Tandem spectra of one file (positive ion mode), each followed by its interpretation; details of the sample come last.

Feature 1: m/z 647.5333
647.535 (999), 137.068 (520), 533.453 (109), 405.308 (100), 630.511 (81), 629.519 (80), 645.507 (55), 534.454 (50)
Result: Ion C37H72N2NaO5+, likely [M+Na]+ of C37H72N2O5; structure open. tR 7.9 min.
Candidates for C37H72N2O5 [M+Na]+, with the chance of each: 30% Ornithine-containing lipid, CC(C)CCCCCCCCCCCC(=O)OC(CCCCCCCCCCCC(C)C)CC(=O)NC(CCCN)C(=O)O | 4% NAOrn 15:0/17:0, CCCCCCCCCCCCCCC(=O)OC(CCCCCCCC)CCCCCCCC(=O)NC(CCCN)C(=O)O | 66% not listed
Annotated peaks: m/z 137.068 C5H10N2NaO+ | m/z 647.535 precursor

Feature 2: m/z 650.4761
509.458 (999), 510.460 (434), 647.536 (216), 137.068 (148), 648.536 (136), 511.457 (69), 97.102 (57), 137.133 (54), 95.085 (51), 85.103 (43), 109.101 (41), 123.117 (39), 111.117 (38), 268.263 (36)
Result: Fragments are those of a phosphatidylethanolamine. Mass fits PE 29:0, C34H68NO8P, as [M+H]+. tR 8.1 min.
Annotated peaks: m/z 95.085 C7H11+ | m/z 97.102 C7H13+ | m/z 109.101 C8H13+ | m/z 137.133 C10H17+ | m/z 509.458 C32H61O4+

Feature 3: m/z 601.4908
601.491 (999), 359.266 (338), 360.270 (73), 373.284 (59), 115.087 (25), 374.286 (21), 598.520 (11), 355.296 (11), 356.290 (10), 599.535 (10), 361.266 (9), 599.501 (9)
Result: Not annotated. tR 8.0 min.

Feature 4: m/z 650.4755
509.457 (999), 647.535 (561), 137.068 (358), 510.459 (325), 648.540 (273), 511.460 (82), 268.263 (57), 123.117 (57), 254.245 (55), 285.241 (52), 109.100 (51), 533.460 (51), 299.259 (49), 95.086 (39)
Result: Lipid: PE 29:0 (C34H68NO8P, [M+H]+). Only the total of carbons and double bonds is known. tR 9.0 min.
Annotated peaks: m/z 123.117 C9H15+ | m/z 268.263 C17H34NO+ | m/z 299.259 C18H35O3+ | m/z 509.457 C32H61O4+

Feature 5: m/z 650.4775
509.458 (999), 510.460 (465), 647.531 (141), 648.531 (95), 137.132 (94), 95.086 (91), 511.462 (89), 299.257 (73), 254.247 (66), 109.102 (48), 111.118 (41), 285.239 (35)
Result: PE 29:0, C34H68NO8P, [M+H]+; phosphatidylethanolamine by its class-specific fragments. tR 8.1 min.
Annotated peaks: m/z 95.086 C7H11+ | m/z 111.118 C8H15+ | m/z 137.132 C10H17+ | m/z 509.458 C32H61O4+

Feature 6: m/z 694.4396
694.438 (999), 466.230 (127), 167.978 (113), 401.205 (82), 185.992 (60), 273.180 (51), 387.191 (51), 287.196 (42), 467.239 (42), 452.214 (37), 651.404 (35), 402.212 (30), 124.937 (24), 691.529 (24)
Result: No annotation. tR 8.2 min.

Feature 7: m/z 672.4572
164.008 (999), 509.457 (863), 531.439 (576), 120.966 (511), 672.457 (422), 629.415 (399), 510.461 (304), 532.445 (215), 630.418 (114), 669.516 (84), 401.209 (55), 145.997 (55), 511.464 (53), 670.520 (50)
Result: Ion C34H68NNaO8P+, likely [M+Na]+ of C34H68NO8P; structure open. Likely class: Glycerophospholipids. tR 9.1 min.
Annotated peaks: m/z 145.997 C2H6NNaO3P+ | m/z 164.008 C2H8NNaO4P+ | m/z 509.457 C32H61O4+ | m/z 531.439 C32H60NaO4+ | m/z 629.415 C32H63NaO8P+ loss of C2H5N | m/z 672.457 precursor

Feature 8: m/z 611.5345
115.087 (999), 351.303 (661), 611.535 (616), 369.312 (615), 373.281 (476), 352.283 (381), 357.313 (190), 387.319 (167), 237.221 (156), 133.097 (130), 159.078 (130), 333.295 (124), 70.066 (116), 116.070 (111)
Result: Ion C36H71N2O5+, likely [M+H]+ of C36H70N2O5; structure open. tR 8.3 min.
Candidates for C36H70N2O5 [M+H]+, with the chance of each: 8% CCCCCCCCCCCCCC(CC(=O)NC(CCCN)C(=O)O)OC(=O)CCCCCCCCCCCC(C)C (in silico) | 3% CCCCCCCCCCCCCCC(=O)OC(CCCCCCCCCCCCC)CC(=O)NC(CCCN)C(=O)O (in silico) | 3% CC(C)CCCCCCCCCCCC(=O)OC(CCCCCCCCCCC(C)C)CC(=O)NC(CCCN)C(=O)O (in silico) | 86% not listed
Annotated peaks: m/z 115.087 C5H11N2O+ | m/z 116.070 C5H10NO2+ | m/z 133.097 C5H13N2O2+ | m/z 159.078 C6H11N2O3+ | m/z 237.221 C16H29O+ | m/z 357.313 C20H41N2O3+ | m/z 369.312 C21H41N2O3+ | m/z 611.535 precursor

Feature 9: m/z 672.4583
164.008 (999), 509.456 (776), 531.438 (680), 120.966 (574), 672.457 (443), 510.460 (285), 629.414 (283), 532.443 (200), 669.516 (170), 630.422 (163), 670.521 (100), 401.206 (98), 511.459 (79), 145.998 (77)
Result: Ion C34H68NNaO8P+, likely [M+Na]+ of C34H68NO8P; structure open. Likely class: Glycerophospholipids. tR 8.7 min.
Annotated peaks: m/z 145.998 C2H6NNaO3P+ | m/z 164.008 C2H8NNaO4P+ | m/z 531.438 C32H60NaO4+ | m/z 672.457 precursor

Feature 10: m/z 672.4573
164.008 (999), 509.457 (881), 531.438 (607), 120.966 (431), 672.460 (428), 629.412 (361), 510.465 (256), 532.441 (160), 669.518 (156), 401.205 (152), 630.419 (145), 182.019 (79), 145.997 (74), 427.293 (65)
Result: Ion C34H68NNaO8P+, likely [M+Na]+ of C34H68NO8P; structure open. tR 8.1 min.
Annotated peaks: m/z 145.997 C2H6NNaO3P+ | m/z 164.008 C2H8NNaO4P+ | m/z 182.019 C2H10NNaO5P+ | m/z 531.438 C32H60NaO4+ | m/z 672.460 precursor

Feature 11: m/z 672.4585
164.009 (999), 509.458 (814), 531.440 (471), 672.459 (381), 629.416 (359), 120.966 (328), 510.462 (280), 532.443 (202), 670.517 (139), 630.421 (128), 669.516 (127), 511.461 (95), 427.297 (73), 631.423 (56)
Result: Ion C34H68NNaO8P+, likely [M+Na]+ of C34H68NO8P; structure open. tR 8.8 min.
Annotated peaks: m/z 164.009 C2H8NNaO4P+ | m/z 427.297 C24H44O4P+ | m/z 509.458 C32H61O4+ | m/z 531.440 C32H60NaO4+ | m/z 629.416 C32H63NaO8P+ loss of C2H5N | m/z 672.459 precursor

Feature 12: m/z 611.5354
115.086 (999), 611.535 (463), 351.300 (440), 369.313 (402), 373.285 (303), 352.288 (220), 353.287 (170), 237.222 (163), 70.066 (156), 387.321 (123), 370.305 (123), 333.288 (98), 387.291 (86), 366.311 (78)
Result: Ion C36H71N2O5+, likely [M+H]+ of C36H70N2O5; structure open. Likely class: Carboxylic acids and derivatives. tR 8.3 min.
Candidates for C36H70N2O5 [M+H]+, with the chance of each: 8% CCCCCCCCCCCCCC(CC(=O)NC(CCCN)C(=O)O)OC(=O)CCCCCCCCCCCC(C)C (in silico) | 3% CCCCCCCCCCCCCCC(=O)OC(CCCCCCCCCCCCC)CC(=O)NC(CCCN)C(=O)O (in silico) | 3% CC(C)CCCCCCCCCCCC(=O)OC(CCCCCCCCCCC(C)C)CC(=O)NC(CCCN)C(=O)O (in silico) | 86% not listed
Annotated peaks: m/z 70.066 C4H8N+ | m/z 115.086 C5H11N2O+ | m/z 237.222 C16H29O+ | m/z 369.313 C21H41N2O3+ | m/z 611.535 precursor

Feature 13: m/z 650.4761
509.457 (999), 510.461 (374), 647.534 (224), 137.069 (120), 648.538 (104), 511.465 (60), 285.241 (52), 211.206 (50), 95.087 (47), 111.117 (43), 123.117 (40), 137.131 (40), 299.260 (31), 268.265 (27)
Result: PE 29:0, C34H68NO8P, [M+H]+; phosphatidylethanolamine by its class-specific fragments. Sum composition; the individual chains are not resolved. tR 8.2 min.
Annotated peaks: m/z 111.117 C8H15+ | m/z 123.117 C9H15+ | m/z 211.206 C14H27O+ | m/z 509.457 C32H61O4+

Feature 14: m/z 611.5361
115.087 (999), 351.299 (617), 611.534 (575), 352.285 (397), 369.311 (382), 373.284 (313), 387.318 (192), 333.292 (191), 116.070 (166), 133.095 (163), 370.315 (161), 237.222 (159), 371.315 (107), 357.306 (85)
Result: Ion C36H71N2O5+, likely [M+H]+ of C36H70N2O5; structure open. tR 8.2 min.
Candidates for C36H70N2O5 [M+H]+, with the chance of each: 8% CCCCCCCCCCCCCC(CC(=O)NC(CCCN)C(=O)O)OC(=O)CCCCCCCCCCCC(C)C (in silico) | 3% CCCCCCCCCCCCCCC(=O)OC(CCCCCCCCCCCCC)CC(=O)NC(CCCN)C(=O)O (in silico) | 3% CC(C)CCCCCCCCCCCC(=O)OC(CCCCCCCCCCC(C)C)CC(=O)NC(CCCN)C(=O)O (in silico) | 86% not listed
Annotated peaks: m/z 115.087 C5H11N2O+ | m/z 116.070 C5H10NO2+ | m/z 237.222 C16H29O+ | m/z 352.285 C21H38NO3+ | m/z 369.311 C21H41N2O3+ | m/z 611.534 precursor

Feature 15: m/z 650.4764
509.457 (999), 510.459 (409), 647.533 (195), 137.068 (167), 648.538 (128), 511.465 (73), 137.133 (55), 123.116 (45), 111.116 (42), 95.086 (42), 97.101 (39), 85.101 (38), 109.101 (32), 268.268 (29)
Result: [M+H]+ of PE 29:0, C34H68NO8P (rule-based lipid annotation). Only the total of carbons and double bonds is known. tR 9.0 min.
Annotated peaks: m/z 95.086 C7H11+ | m/z 111.116 C8H15+ | m/z 137.133 C10H17+ | m/z 509.457 C32H61O4+

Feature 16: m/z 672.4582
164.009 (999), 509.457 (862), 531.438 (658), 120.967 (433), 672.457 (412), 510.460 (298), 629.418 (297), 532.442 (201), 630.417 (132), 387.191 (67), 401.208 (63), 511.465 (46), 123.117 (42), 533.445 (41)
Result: Ion C34H68NNaO8P+, likely [M+Na]+ of C34H68NO8P; structure open. tR 9.2 min.
Annotated peaks: m/z 123.117 C9H15+ | m/z 164.009 C2H8NNaO4P+ | m/z 387.191 C17H33NaO6P+ | m/z 401.208 C18H35NaO6P+ | m/z 531.438 C32H60NaO4+ | m/z 629.418 C32H63NaO8P+ loss of C2H5N | m/z 672.457 precursor

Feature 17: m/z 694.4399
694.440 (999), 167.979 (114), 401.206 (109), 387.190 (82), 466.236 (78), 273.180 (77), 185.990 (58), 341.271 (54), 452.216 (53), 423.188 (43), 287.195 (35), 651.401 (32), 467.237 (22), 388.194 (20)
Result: Unknown. tR 9.2 min.

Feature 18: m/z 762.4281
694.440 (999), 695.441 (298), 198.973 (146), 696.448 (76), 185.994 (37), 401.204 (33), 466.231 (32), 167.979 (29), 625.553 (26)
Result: Unknown. tR 9.1 min.

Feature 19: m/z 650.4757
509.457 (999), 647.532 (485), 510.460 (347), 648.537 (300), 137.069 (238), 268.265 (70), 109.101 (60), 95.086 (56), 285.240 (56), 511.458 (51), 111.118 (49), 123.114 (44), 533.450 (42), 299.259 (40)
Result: [M+H]+ of PE 29:0, C34H68NO8P (rule-based lipid annotation). tR 9.0 min.
Annotated peaks: m/z 95.086 C7H11+ | m/z 109.101 C8H13+ | m/z 111.118 C8H15+ | m/z 268.265 C17H34NO+ | m/z 299.259 C18H35O3+ | m/z 509.457 C32H61O4+

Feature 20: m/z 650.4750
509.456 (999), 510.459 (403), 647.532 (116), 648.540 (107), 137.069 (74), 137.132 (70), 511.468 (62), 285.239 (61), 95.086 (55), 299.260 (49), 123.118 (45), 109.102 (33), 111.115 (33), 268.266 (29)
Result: Level 3: PE 29:0 | C34H68NO8P | [M+H]+. tR 8.1 min.
Annotated peaks: m/z 95.086 C7H11+ | m/z 123.118 C9H15+ | m/z 137.132 C10H17+ | m/z 299.260 C18H35O3+ | m/z 509.456 C32H61O4+

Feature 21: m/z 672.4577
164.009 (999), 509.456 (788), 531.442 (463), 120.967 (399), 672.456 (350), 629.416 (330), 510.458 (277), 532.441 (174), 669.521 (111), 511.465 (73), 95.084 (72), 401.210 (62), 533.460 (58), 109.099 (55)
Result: Ion C34H68NNaO8P+, likely [M+Na]+ of C34H68NO8P; structure open. Likely class: Glycerophospholipids. tR 8.1 min.
Annotated peaks: m/z 164.009 C2H8NNaO4P+ | m/z 509.456 C30H62NaO4+ | m/z 629.416 C32H63NaO8P+ loss of C2H5N | m/z 672.456 precursor

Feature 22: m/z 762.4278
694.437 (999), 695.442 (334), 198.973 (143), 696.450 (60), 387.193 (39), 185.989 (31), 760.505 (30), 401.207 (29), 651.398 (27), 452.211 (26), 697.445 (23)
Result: Unknown. tR 9.1 min.

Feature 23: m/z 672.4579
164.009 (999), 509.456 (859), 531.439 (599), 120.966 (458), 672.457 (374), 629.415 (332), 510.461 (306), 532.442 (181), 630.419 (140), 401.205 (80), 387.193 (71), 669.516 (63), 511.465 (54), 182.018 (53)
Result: Ion C34H68NNaO8P+, likely [M+Na]+ of C34H68NO8P; structure open. Likely class: Glycerophospholipids. tR 9.2 min.
Annotated peaks: m/z 164.009 C2H8NNaO4P+ | m/z 182.018 C2H10NNaO5P+ | m/z 387.193 C17H33NaO6P+ | m/z 531.439 C32H60NaO4+ | m/z 629.415 C32H63NaO8P+ loss of C2H5N | m/z 672.457 precursor

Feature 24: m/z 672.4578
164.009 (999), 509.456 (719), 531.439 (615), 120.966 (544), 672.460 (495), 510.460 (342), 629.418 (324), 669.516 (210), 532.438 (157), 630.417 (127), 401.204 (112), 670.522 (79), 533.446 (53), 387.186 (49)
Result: Ion C34H68NNaO8P+, likely [M+Na]+ of C34H68NO8P; structure open. tR 8.7 min.
Annotated peaks: m/z 164.009 C2H8NNaO4P+ | m/z 509.456 C30H62NaO4+ | m/z 531.439 C32H60NaO4+ | m/z 532.438 C33H58NO4+ | m/z 629.418 C32H63NaO8P+ loss of C2H5N | m/z 672.460 precursor

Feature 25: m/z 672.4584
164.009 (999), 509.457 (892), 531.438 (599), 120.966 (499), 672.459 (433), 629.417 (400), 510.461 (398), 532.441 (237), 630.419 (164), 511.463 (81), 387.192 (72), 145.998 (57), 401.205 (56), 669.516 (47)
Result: Ion C34H68NNaO8P+, likely [M+Na]+ of C34H68NO8P; structure open. tR 9.2 min.
Annotated peaks: m/z 145.998 C2H6NNaO3P+ | m/z 164.009 C2H8NNaO4P+ | m/z 387.192 C17H33NaO6P+ | m/z 509.457 C32H61O4+ | m/z 531.438 C32H60NaO4+ | m/z 629.417 C32H63NaO8P+ loss of C2H5N | m/z 672.459 precursor

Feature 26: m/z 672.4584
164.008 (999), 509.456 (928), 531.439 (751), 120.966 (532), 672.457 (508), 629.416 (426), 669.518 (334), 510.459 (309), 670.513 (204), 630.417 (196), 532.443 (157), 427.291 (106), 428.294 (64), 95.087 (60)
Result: Ion C34H68NNaO8P+, likely [M+Na]+ of C34H68NO8P; structure open. Likely class: Glycerophospholipids. tR 8.7 min.
Annotated peaks: m/z 428.294 C23H43NO4P+ | m/z 509.456 C30H62NaO4+ | m/z 531.439 C32H60NaO4+ | m/z 629.416 C32H63NaO8P+ loss of C2H5N | m/z 672.457 precursor

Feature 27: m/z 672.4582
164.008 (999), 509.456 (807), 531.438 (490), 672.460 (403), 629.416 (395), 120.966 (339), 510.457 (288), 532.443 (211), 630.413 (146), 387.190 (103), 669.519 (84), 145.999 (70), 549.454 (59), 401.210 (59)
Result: Ion C34H68NNaO8P+, likely [M+Na]+ of C34H68NO8P; structure open. Likely class: Glycerophospholipids. tR 8.1 min.
Annotated peaks: m/z 145.999 C2H6NNaO3P+ | m/z 164.008 C2H8NNaO4P+ | m/z 531.438 C32H60NaO4+ | m/z 629.416 C32H63NaO8P+ loss of C2H5N | m/z 630.413 C31H62NNaO8P+ loss of C3H6 | m/z 672.460 precursor

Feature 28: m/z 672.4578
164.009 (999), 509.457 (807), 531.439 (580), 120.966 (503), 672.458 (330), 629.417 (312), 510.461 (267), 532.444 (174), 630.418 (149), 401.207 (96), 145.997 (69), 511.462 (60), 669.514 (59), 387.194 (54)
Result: Ion C34H68NNaO8P+, likely [M+Na]+ of C34H68NO8P; structure open. Likely class: Glycerophospholipids. tR 9.1 min.
Annotated peaks: m/z 145.997 C2H6NNaO3P+ | m/z 164.009 C2H8NNaO4P+ | m/z 401.207 C18H35NaO6P+ | m/z 531.439 C32H60NaO4+ | m/z 629.417 C32H63NaO8P+ loss of C2H5N | m/z 672.458 precursor

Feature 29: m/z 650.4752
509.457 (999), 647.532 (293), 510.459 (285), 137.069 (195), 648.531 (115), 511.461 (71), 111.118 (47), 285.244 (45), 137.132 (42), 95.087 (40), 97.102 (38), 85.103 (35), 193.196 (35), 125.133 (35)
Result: Lipid: PE 29:0 (C34H68NO8P, [M+H]+). tR 9.0 min.
Annotated peaks: m/z 111.118 C8H15+ | m/z 285.244 C17H33O3+ | m/z 509.457 C32H61O4+

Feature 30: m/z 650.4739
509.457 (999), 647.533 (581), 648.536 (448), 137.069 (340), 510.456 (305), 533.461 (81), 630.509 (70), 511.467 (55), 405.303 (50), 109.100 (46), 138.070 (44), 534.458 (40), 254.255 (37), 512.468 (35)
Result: PE 29:0, C34H68NO8P, [M+H]+; phosphatidylethanolamine by its class-specific fragments. tR 8.6 min.
Annotated peaks: m/z 509.457 C32H61O4+

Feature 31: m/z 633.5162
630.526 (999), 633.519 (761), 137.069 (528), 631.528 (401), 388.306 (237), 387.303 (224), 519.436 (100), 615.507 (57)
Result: No confident match or formula. tR 8.5 min.

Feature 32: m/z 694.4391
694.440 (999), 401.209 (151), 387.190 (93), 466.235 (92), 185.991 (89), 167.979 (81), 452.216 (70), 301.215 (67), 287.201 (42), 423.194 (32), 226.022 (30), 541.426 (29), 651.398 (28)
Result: Unassigned. tR 8.9 min.

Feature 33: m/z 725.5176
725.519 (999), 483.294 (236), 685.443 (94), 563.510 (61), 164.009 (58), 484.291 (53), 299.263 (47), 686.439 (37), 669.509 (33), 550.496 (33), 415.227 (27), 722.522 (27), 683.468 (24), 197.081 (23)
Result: No annotation. tR 7.9 min.

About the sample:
Source: Escherichia coli
Mass spectrometer: impact HD
Strain: BL21
Extract: methanol-water (4:1)
Title: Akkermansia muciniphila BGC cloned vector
